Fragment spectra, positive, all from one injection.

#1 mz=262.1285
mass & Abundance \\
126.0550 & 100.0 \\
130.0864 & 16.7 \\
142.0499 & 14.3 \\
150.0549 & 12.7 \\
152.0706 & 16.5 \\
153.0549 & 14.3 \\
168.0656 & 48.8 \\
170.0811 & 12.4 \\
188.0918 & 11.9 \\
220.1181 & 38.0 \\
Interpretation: The ion is C11H20NO6+. (p = 1.00). tR 2.0 min.
Assigned peaks: m/z 126.0550 C6H8NO2+; m/z 130.0864 C6H12NO2+; m/z 142.0499 C6H8NO3+; m/z 150.0549 C8H8NO2+; m/z 152.0706 C8H10NO2+; m/z 153.0549 C8H9O3+; m/z 168.0656 C8H10NO3+ (C3H10O3 lost); m/z 170.0811 C8H12NO3+ (C3H8O3 lost); m/z 188.0918 C8H14NO4+ (C3H6O2 lost); m/z 220.1181 C9H18NO5+ (C2H2O lost)

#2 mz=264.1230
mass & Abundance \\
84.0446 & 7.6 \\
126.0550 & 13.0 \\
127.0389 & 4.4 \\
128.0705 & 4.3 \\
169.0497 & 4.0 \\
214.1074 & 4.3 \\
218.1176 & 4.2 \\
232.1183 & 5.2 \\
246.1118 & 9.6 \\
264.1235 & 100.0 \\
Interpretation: The ion is C14H18NO4+. (p = 0.99). tR 1.5 min.
Assigned peaks: m/z 84.0446 C4H6NO+; m/z 126.0550 C6H8NO2+; m/z 127.0389 C6H7O3+; m/z 128.0705 C6H10NO2+; m/z 169.0497 C8H9O4+ (C6H9N lost); m/z 214.1074 C10H16NO4+ (C4H2 lost); m/z 218.1176 C13H16NO2+ (CH2O2 lost); m/z 246.1118 C14H16NO3+ (H2O lost); m/z 264.1235 C14H18NO4+ (precursor)

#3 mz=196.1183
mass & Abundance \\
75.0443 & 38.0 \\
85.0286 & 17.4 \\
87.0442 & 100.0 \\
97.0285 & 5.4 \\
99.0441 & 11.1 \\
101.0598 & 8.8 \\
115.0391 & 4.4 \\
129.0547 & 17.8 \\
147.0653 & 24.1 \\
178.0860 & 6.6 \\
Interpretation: Ion C7H18NO5+, likely [M+NH4]+ of C7H14O5; structure open. Likely class: Organooxygen compounds. (p = 0.97). tR 1.0 min.
Assigned peaks: m/z 75.0443 C3H7O2+; m/z 85.0286 C4H5O2+; m/z 87.0442 C4H7O2+; m/z 97.0285 C5H5O2+ (C2H13NO3 lost); m/z 99.0441 C5H7O2+ (C2H11NO3 lost); m/z 101.0598 C5H9O2+ (C2H9NO3 lost); m/z 115.0391 C5H7O3+ (C2H11NO2 lost); m/z 129.0547 C6H9O3+ (CH9NO2 lost); m/z 147.0653 C6H11O4+ (CH7NO lost)
Ranked candidates for C7H14O5 [M+NH4]+: 2-(dimethoxymethyl)oxolane-3,4-diol, COC(OC)C1OCC(O)C1O 0.04; 5-(hydroxymethyl)-2,4-dimethoxyoxolan-3-ol, COC1OC(CO)C(OC)C1O 0.03; 2-(hydroxymethyl)-4,5-dimethoxyoxolan-3-ol, COC1OC(CO)C(O)C1OC 0.03; other 0.90

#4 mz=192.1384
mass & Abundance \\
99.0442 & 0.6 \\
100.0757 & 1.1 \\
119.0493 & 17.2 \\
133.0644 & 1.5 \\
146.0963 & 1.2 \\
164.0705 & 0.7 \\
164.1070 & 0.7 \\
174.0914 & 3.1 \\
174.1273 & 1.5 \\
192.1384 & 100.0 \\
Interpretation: The ion is C12H18NO+. Likely class: Benzene and substituted derivatives. (p = 1.00). tR 1.9 min.
Assigned peaks: m/z 100.0757 C5H10NO+ (C7H8 lost); m/z 119.0493 C8H7O+ (C4H11N lost); m/z 133.0644 C9H9O+ (C3H9N lost); m/z 146.0963 C10H12N+ (C2H6O lost); m/z 164.1070 C10H14NO+ (C2H4 lost); m/z 174.1273 C12H16N+ (H2O lost); m/z 192.1384 C12H18NO+ (precursor)

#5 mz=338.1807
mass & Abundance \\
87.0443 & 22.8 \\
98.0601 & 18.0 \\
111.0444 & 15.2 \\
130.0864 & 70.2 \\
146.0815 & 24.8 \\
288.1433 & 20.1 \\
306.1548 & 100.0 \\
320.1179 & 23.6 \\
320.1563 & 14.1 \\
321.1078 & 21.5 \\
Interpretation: Ion C14H28NO8+, likely [M+H]+ of C14H27NO8; structure open. Likely class: Organooxygen compounds. (p = 0.96). tR 1.9 min.
Assigned peaks: m/z 87.0443 C4H7O2+; m/z 98.0601 C5H8NO+; m/z 111.0444 C6H7O2+; m/z 130.0864 C6H12NO2+; m/z 146.0815 C6H12NO3+; m/z 306.1548 C13H24NO7+ (CH4O lost)

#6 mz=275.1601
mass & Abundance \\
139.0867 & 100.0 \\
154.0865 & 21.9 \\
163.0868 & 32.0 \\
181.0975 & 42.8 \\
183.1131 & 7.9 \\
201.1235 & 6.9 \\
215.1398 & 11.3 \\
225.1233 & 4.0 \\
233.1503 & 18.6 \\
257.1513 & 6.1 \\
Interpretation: The ion is C12H23N2O5+. (p = 0.95). tR 1.7 min.
Assigned peaks: m/z 139.0867 C7H11N2O+; m/z 154.0865 C8H12NO2+; m/z 163.0868 C9H11N2O+; m/z 181.0975 C9H13N2O2+ (C3H10O3 lost); m/z 183.1131 C9H15N2O2+ (C3H8O3 lost); m/z 201.1235 C9H17N2O3+ (C3H6O2 lost); m/z 215.1398 C10H19N2O3+ (C2H4O2 lost); m/z 233.1503 C10H21N2O4+ (C2H2O lost)

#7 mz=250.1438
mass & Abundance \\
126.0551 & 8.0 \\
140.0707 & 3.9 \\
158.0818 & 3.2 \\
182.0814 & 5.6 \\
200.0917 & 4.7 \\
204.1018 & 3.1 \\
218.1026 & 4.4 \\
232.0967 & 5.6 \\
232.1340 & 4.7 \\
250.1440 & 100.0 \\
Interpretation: The ion is C14H20NO3+. (p = 1.00). tR 1.5 min.
Assigned peaks: m/z 126.0551 C6H8NO2+; m/z 140.0707 C7H10NO2+; m/z 158.0818 C7H12NO3+ (C7H8 lost); m/z 182.0814 C9H12NO3+ (C5H8 lost); m/z 204.1018 C12H14NO2+ (C2H6O lost); m/z 232.1340 C14H18NO2+ (H2O lost); m/z 250.1440 C14H20NO3+ (precursor)

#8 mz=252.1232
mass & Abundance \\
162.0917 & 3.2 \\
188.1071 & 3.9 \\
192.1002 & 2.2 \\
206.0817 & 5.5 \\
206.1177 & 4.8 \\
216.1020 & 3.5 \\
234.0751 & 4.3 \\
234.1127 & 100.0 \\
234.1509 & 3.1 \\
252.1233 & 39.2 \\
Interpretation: Ion C13H18NO4+, likely [M+H]+ of C13H17NO4; structure open. (p = 0.93). tR 2.1 min.
Assigned peaks: m/z 206.0817 C11H12NO3+ (C2H6O lost); m/z 206.1177 C12H16NO2+ (CH2O2 lost); m/z 234.1127 C13H16NO3+ (H2O lost); m/z 252.1233 C13H18NO4+ (precursor)

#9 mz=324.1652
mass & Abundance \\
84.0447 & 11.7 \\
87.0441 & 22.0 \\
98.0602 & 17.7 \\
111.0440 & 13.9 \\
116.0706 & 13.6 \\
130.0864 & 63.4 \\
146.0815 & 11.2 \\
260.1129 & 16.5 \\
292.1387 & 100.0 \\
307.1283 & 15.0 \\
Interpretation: Ion C13H26NO8+, likely [M+H]+ of C13H25NO8; structure open. Likely class: Organooxygen compounds. (p = 0.96). tR 1.4 min.
Assigned peaks: m/z 84.0447 C4H6NO+; m/z 87.0441 C4H7O2+; m/z 98.0602 C5H8NO+; m/z 111.0440 C6H7O2+; m/z 116.0706 C5H10NO2+; m/z 130.0864 C6H12NO2+; m/z 146.0815 C6H12NO3+; m/z 260.1129 C11H18NO6+ (C2H8O2 lost); m/z 292.1387 C12H22NO7+ (CH4O lost)

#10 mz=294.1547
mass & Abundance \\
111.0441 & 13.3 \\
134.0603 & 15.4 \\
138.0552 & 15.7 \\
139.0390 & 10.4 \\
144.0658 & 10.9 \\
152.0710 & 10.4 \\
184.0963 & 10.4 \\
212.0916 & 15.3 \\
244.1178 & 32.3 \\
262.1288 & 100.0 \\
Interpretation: Ion C12H24NO7+, likely [M+H]+ of C12H23NO7; structure open. Likely class: Organooxygen compounds. (p = 0.97). tR 1.1 min.
Assigned peaks: m/z 111.0441 C6H7O2+; m/z 134.0603 C8H8NO+; m/z 138.0552 C7H8NO2+; m/z 139.0390 C7H7O3+; m/z 144.0658 C6H10NO3+; m/z 152.0710 C8H10NO2+; m/z 184.0963 C9H14NO3+; m/z 212.0916 C10H14NO4+ (C2H10O3 lost); m/z 244.1178 C11H18NO5+ (CH6O2 lost); m/z 262.1288 C11H20NO6+ (CH4O lost)

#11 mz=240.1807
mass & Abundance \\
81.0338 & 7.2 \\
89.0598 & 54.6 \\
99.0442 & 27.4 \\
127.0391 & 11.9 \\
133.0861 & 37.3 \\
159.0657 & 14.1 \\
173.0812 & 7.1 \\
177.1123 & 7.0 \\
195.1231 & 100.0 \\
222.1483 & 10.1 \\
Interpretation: Ion C10H26NO5+, likely [M+NH4]+ of C10H22O5; structure open. (p = 0.92). tR 1.5 min.
Assigned peaks: m/z 81.0338 C5H5O+; m/z 89.0598 C4H9O2+; m/z 99.0442 C5H7O2+; m/z 177.1123 C8H17O4+ (C2H9NO lost); m/z 195.1231 C8H19O5+ (C2H7N lost)

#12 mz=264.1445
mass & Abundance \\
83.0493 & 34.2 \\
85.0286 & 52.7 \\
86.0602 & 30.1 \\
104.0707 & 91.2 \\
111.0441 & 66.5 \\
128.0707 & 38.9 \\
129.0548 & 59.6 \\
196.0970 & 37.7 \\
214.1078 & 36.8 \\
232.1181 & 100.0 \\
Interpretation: The ion is C11H22NO6+. (p = 0.91). tR 1.0 min.
Assigned peaks: m/z 83.0493 C5H7O+; m/z 85.0286 C4H5O2+; m/z 86.0602 C4H8NO+; m/z 104.0707 C4H10NO2+; m/z 111.0441 C6H7O2+; m/z 128.0707 C6H10NO2+; m/z 129.0548 C6H9O3+; m/z 196.0970 C10H14NO3+ (CH8O3 lost); m/z 214.1078 C10H16NO4+ (CH6O2 lost); m/z 232.1181 C10H18NO5+ (CH4O lost)

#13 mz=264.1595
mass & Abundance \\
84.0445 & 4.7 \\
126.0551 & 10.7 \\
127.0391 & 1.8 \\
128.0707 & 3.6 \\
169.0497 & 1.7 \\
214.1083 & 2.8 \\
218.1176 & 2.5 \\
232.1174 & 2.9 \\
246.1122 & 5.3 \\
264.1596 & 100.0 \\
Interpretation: The ion is C15H22NO3+. (p = 0.97). tR 1.4 min.
Assigned peaks: m/z 84.0445 C4H6NO+; m/z 126.0551 C6H8NO2+; m/z 127.0391 C6H7O3+; m/z 128.0707 C6H10NO2+; m/z 218.1176 C13H16NO2+ (C2H6O lost); m/z 264.1596 C15H22NO3+ (precursor)

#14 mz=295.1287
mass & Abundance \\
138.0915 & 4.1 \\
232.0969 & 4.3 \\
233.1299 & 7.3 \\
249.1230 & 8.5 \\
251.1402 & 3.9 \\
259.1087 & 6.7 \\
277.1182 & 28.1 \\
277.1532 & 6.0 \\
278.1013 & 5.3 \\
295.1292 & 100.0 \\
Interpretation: The ion is C14H19N2O5+. (p = 1.00). tR 2.0 min.
Assigned peaks: m/z 138.0915 C8H12NO+; m/z 232.0969 C13H14NO3+ (CH5NO2 lost); m/z 249.1230 C13H17N2O3+ (CH2O2 lost); m/z 251.1402 C13H19N2O3+ (CO2 lost); m/z 259.1087 C14H15N2O3+ (2 H2O lost); m/z 277.1182 C14H17N2O4+ (H2O lost); m/z 295.1292 C14H19N2O5+ (precursor)

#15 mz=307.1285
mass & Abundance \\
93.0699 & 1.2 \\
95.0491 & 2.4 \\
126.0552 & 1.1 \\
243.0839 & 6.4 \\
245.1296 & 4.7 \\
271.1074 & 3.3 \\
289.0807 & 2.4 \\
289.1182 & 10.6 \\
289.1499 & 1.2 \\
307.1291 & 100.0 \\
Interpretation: The ion is C15H19N2O5+. (p = 0.98). tR 1.6 min.
Assigned peaks: m/z 93.0699 C7H9+; m/z 95.0491 C6H7O+; m/z 126.0552 C6H8NO2+; m/z 245.1296 C14H17N2O2+ (CH2O3 lost); m/z 271.1074 C15H15N2O3+ (2 H2O lost); m/z 289.1182 C15H17N2O4+ (H2O lost); m/z 307.1291 C15H19N2O5+ (precursor)

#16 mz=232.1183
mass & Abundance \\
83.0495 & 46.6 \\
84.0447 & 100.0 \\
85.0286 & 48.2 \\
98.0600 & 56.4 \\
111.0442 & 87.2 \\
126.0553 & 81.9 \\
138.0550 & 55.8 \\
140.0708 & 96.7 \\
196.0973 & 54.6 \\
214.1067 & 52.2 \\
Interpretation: The ion is C10H18NO5+. (p = 1.00). tR 1.2 min.
Assigned peaks: m/z 83.0495 C5H7O+; m/z 84.0447 C4H6NO+; m/z 85.0286 C4H5O2+; m/z 98.0600 C5H8NO+; m/z 111.0442 C6H7O2+; m/z 126.0553 C6H8NO2+; m/z 138.0550 C7H8NO2+ (C3H10O3 lost); m/z 140.0708 C7H10NO2+ (C3H8O3 lost); m/z 196.0973 C10H14NO3+ (2 H2O lost); m/z 214.1067 C10H16NO4+ (H2O lost)

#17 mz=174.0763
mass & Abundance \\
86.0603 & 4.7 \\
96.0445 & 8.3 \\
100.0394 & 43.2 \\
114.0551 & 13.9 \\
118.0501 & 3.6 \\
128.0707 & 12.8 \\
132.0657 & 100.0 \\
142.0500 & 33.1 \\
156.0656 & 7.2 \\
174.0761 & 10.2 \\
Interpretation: Ion C7H12NO4+, likely [M+H]+ of C7H11NO4; structure open. (p = 0.91). tR 1.3 min.
Assigned peaks: m/z 86.0603 C4H8NO+ (C3H4O3 lost); m/z 96.0445 C5H6NO+ (C2H6O3 lost); m/z 100.0394 C4H6NO2+ (C3H6O2 lost); m/z 114.0551 C5H8NO2+ (C2H4O2 lost); m/z 128.0707 C6H10NO2+ (CH2O2 lost); m/z 132.0657 C5H10NO3+ (C2H2O lost); m/z 142.0500 C6H8NO3+ (CH4O lost); m/z 156.0656 C7H10NO3+ (H2O lost); m/z 174.0761 C7H12NO4+ (precursor)

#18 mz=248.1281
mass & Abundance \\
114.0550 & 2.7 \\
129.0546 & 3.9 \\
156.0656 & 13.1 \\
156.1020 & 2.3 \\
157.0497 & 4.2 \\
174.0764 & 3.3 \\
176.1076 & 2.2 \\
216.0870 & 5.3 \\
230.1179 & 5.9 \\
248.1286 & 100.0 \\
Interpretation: The ion is C14H18NO3+. (p = 0.99). tR 1.8 min.
Assigned peaks: m/z 114.0550 C5H8NO2+; m/z 129.0546 C6H9O3+; m/z 156.0656 C7H10NO3+ (C7H8 lost); m/z 156.1020 C8H14NO2+ (C6H4O lost); m/z 176.1076 C11H14NO+ (C3H4O2 lost); m/z 230.1179 C14H16NO2+ (H2O lost); m/z 248.1286 C14H18NO3+ (precursor)

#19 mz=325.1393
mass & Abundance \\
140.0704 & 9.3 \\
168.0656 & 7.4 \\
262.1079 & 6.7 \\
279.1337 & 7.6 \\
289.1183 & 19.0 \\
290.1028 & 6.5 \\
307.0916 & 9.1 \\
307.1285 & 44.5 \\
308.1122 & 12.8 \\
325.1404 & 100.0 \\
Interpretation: The ion is C15H21N2O6+. (p = 0.99). tR 1.9 min.
Assigned peaks: m/z 140.0704 C7H10NO2+; m/z 168.0656 C8H10NO3+; m/z 262.1079 C14H16NO4+ (CH5NO2 lost); m/z 279.1337 C14H19N2O4+ (CH2O2 lost); m/z 289.1183 C15H17N2O4+ (2 H2O lost); m/z 290.1028 C15H16NO5+ (H2O + NH3 lost); m/z 307.1285 C15H19N2O5+ (H2O lost); m/z 308.1122 C15H18NO6+ (NH3 lost); m/z 325.1404 C15H21N2O6+ (precursor)

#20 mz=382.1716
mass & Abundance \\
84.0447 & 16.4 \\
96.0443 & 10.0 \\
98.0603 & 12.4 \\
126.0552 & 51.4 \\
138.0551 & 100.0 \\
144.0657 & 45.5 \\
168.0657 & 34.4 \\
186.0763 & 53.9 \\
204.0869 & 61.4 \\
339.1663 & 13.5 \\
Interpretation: Ion C15H28NO10+, likely [M+H]+ of C15H27NO10; structure open. Likely class: Organooxygen compounds. (p = 0.98). tR 1.1 min.
Assigned peaks: m/z 84.0447 C4H6NO+; m/z 96.0443 C5H6NO+; m/z 98.0603 C5H8NO+; m/z 126.0552 C6H8NO2+; m/z 138.0551 C7H8NO2+; m/z 144.0657 C6H10NO3+; m/z 168.0657 C8H10NO3+; m/z 186.0763 C8H12NO4+; m/z 204.0869 C8H14NO5+; m/z 339.1663 C14H27O9+ (HNCO lost)

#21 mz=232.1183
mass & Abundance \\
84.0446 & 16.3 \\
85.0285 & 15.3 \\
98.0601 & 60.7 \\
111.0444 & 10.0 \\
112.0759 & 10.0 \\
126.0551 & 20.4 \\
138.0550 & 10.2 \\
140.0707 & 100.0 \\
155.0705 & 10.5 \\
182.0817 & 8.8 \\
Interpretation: The ion is C10H18NO5+. (p = 1.00). tR 2.1 min.
Assigned peaks: m/z 84.0446 C4H6NO+; m/z 85.0285 C4H5O2+; m/z 98.0601 C5H8NO+; m/z 111.0444 C6H7O2+; m/z 112.0759 C6H10NO+; m/z 126.0551 C6H8NO2+; m/z 138.0550 C7H8NO2+ (C3H10O3 lost); m/z 140.0707 C7H10NO2+ (C3H8O3 lost); m/z 155.0705 C8H11O3+ (C2H7NO2 lost); m/z 182.0817 C9H12NO3+ (CH6O2 lost)

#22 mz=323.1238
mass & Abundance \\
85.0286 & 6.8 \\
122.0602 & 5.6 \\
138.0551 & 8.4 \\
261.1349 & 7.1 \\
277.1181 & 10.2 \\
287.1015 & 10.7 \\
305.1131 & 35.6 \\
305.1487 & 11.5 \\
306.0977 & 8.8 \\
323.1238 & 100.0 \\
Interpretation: The ion is C15H19N2O6+. (p = 0.99). tR 1.9 min.
Assigned peaks: m/z 85.0286 C4H5O2+; m/z 122.0602 C7H8NO+; m/z 138.0551 C7H8NO2+; m/z 277.1181 C14H17N2O4+ (CH2O2 lost); m/z 305.1131 C15H17N2O5+ (H2O lost); m/z 306.0977 C15H16NO6+ (NH3 lost); m/z 323.1238 C15H19N2O6+ (precursor)

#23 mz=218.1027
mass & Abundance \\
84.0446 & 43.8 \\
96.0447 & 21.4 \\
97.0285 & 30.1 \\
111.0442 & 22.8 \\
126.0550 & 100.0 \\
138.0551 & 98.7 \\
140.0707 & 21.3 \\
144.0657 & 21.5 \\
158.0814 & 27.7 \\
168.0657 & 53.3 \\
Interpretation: The ion is C9H16NO5+. (p = 1.00). tR 1.2 min.
Assigned peaks: m/z 84.0446 C4H6NO+; m/z 96.0447 C5H6NO+; m/z 97.0285 C5H5O2+; m/z 111.0442 C6H7O2+; m/z 126.0550 C6H8NO2+ (C3H8O3 lost); m/z 138.0551 C7H8NO2+ (C2H8O3 lost); m/z 140.0707 C7H10NO2+ (C2H6O3 lost); m/z 144.0657 C6H10NO3+ (C3H6O2 lost); m/z 158.0814 C7H12NO3+ (C2H4O2 lost); m/z 168.0657 C8H10NO3+ (CH6O2 lost)

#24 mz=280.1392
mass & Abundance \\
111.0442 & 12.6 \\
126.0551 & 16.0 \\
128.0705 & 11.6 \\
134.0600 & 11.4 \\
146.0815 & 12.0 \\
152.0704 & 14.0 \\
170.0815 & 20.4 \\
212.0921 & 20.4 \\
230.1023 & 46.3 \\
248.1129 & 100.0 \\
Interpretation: The ion is C11H22NO7+. Likely class: Organooxygen compounds. (p = 1.00). tR 1.0 min.
Assigned peaks: m/z 111.0442 C6H7O2+; m/z 126.0551 C6H8NO2+; m/z 128.0705 C6H10NO2+; m/z 134.0600 C8H8NO+; m/z 146.0815 C6H12NO3+; m/z 152.0704 C8H10NO2+; m/z 170.0815 C8H12NO3+; m/z 212.0921 C10H14NO4+ (CH8O3 lost); m/z 230.1023 C10H16NO5+ (CH6O2 lost); m/z 248.1129 C10H18NO6+ (CH4O lost)

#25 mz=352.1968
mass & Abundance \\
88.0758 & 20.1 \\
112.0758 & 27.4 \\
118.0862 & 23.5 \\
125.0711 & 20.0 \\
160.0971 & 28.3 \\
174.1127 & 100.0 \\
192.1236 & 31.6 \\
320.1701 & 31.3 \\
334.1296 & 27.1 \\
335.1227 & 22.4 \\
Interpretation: Ion C15H30NO8+, likely [M+H]+ of C15H29NO8; structure open. Likely class: Organooxygen compounds. (p = 0.95). tR 1.9 min.
Assigned peaks: m/z 88.0758 C4H10NO+; m/z 112.0758 C6H10NO+; m/z 118.0862 C5H12NO2+; m/z 160.0971 C7H14NO3+; m/z 174.1127 C8H16NO3+; m/z 192.1236 C8H18NO4+; m/z 320.1701 C14H26NO7+ (CH4O lost)

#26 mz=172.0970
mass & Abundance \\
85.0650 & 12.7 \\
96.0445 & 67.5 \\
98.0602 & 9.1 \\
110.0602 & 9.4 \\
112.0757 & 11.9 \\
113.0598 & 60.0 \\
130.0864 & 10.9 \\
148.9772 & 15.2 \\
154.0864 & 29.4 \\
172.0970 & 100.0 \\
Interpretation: The ion is C8H14NO3+. (p = 0.99). tR 1.3 min.
Assigned peaks: m/z 85.0650 C5H9O+ (C3H5NO2 lost); m/z 96.0445 C5H6NO+ (C3H8O2 lost); m/z 98.0602 C5H8NO+ (C3H6O2 lost); m/z 110.0602 C6H8NO+ (C2H6O2 lost); m/z 112.0757 C6H10NO+ (C2H4O2 lost); m/z 113.0598 C6H9O2+ (C2H5NO lost); m/z 130.0864 C6H12NO2+ (C2H2O lost); m/z 154.0864 C8H12NO2+ (H2O lost); m/z 172.0970 C8H14NO3+ (precursor)

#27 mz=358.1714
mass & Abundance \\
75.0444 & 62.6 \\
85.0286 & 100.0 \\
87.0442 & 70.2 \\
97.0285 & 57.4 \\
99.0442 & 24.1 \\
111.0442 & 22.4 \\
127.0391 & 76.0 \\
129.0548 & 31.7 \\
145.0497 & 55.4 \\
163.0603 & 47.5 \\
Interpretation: Ion C13H28NO10+, likely [M+NH4]+ of C13H24O10; structure open. Likely class: Organooxygen compounds. (p = 1.00). tR 0.9 min.
Assigned peaks: m/z 75.0444 C3H7O2+; m/z 85.0286 C4H5O2+; m/z 87.0442 C4H7O2+; m/z 97.0285 C5H5O2+; m/z 99.0442 C5H7O2+; m/z 111.0442 C6H7O2+; m/z 127.0391 C6H7O3+; m/z 129.0548 C6H9O3+; m/z 145.0497 C6H9O4+; m/z 163.0603 C6H11O5+

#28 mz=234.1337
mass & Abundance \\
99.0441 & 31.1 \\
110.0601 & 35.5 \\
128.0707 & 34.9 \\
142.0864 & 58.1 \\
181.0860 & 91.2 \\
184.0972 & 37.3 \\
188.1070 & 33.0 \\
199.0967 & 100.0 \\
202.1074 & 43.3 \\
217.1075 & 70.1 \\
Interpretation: The ion is C10H20NO5+. (p = 1.00). tR 1.9 min.
Assigned peaks: m/z 99.0441 C5H7O2+; m/z 110.0601 C6H8NO+; m/z 128.0707 C6H10NO2+; m/z 142.0864 C7H12NO2+ (C3H8O3 lost); m/z 181.0860 C10H13O3+ (2 H2O + NH3 lost); m/z 184.0972 C9H14NO3+ (CH6O2 lost); m/z 199.0967 C10H15O4+ (H2O + NH3 lost); m/z 202.1074 C9H16NO4+ (CH4O lost); m/z 217.1075 C10H17O5+ (NH3 lost)

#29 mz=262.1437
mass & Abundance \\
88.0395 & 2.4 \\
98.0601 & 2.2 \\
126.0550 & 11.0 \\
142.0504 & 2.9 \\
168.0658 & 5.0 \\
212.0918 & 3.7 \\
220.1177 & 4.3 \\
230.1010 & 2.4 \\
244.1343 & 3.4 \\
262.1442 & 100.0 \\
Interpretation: The ion is C15H20NO3+. (p = 0.91). tR 1.9 min.
Assigned peaks: m/z 88.0395 C3H6NO2+; m/z 98.0601 C5H8NO+; m/z 126.0550 C6H8NO2+; m/z 142.0504 C6H8NO3+; m/z 168.0658 C8H10NO3+ (C7H10 lost); m/z 244.1343 C15H18NO2+ (H2O lost); m/z 262.1442 C15H20NO3+ (precursor)

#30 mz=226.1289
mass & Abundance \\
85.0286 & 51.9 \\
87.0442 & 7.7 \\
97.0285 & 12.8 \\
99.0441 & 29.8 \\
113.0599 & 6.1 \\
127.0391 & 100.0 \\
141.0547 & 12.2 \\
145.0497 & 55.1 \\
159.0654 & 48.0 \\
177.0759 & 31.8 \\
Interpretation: Ion C8H20NO6+, likely [M+NH4]+ of C8H16O6; structure open. Likely class: Organooxygen compounds. (p = 1.00). tR 1.0 min.
Assigned peaks: m/z 85.0286 C4H5O2+; m/z 87.0442 C4H7O2+; m/z 97.0285 C5H5O2+; m/z 99.0441 C5H7O2+; m/z 113.0599 C6H9O2+; m/z 127.0391 C6H7O3+ (C2H13NO3 lost); m/z 141.0547 C7H9O3+ (CH11NO3 lost); m/z 145.0497 C6H9O4+ (C2H11NO2 lost); m/z 159.0654 C7H11O4+ (CH9NO2 lost); m/z 177.0759 C7H13O5+ (CH7NO lost)

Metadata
Source given for the study: Coral reef
Material: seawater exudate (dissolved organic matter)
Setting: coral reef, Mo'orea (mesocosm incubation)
Dataset: IIN - Coral Reef Metabolites Moorea
MassIVE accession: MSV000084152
